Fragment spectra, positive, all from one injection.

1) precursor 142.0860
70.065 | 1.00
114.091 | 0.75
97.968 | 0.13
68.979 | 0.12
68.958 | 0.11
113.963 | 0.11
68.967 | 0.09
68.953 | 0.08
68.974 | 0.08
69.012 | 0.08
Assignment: Ion formula C7H12NO2+; adduct and structure open. Confidence 1.00. Retention 1.4 min.
Assigned peaks: 70.065: C4H8N+ | 114.091: C6H12NO+

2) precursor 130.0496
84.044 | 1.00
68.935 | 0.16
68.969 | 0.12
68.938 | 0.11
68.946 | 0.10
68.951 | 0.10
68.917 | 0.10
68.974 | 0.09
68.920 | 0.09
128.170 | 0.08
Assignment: Ion formula C5H8NO3+; adduct and structure open. Confidence 0.98. Retention 2.7 min.
Assigned peaks: 84.044: C4H6NO+
Possible structures for C5H7NO3 [M+H]+ (probability): Pyroglutamic acid, O=C1CCC(C(=O)O)N1, p=0.06 | 1-Pyrroline-4-hydroxy-2-carboxylate, O=C(O)C1=NCC(O)C1, p=0.04 | 4-Oxoproline, O=C1CNC(C(=O)O)C1, p=0.04 | other, p=0.86

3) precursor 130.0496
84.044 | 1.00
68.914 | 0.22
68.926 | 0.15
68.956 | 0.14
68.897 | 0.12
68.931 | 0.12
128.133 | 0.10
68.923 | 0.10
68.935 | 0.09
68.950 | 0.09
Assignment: Ion formula C5H8NO3+; adduct and structure open. Confidence 0.99. Retention 6.0 min.
Assigned peaks: 84.044: C4H6NO+
Possible structures for C5H7NO3 [M+H]+ (probability): Pyroglutamic acid, O=C1CCC(C(=O)O)N1, p=0.05 | 1-Pyrroline-4-hydroxy-2-carboxylate, O=C(O)C1=NCC(O)C1, p=0.05 | 4-Oxoproline, O=C1CNC(C(=O)O)C1, p=0.04 | other, p=0.86

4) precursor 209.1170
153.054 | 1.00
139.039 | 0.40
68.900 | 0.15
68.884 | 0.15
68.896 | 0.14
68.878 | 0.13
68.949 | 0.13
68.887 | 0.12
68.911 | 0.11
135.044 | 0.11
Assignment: Ion formula C12H17O3+; adduct and structure open. Confidence 0.99. Retention 9.6 min.
Assigned peaks: 135.044: C8H7O2+ | 139.039: C7H7O3+ | 153.054: C8H9O3+
Possible structures for C12H16O3 [M+H]+ (probability): Primin, CCCCCC1=CC(=O)C=C(OC)C1=O, p=0.21 | other, p=0.79

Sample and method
Species: Homo sapiens
Acquired on: LTQ Orbitrap
Time: 240 min
Method: positive ionization, DDA, LTQ Orbitrap
Treatment: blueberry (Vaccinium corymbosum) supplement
Material: urine
Title: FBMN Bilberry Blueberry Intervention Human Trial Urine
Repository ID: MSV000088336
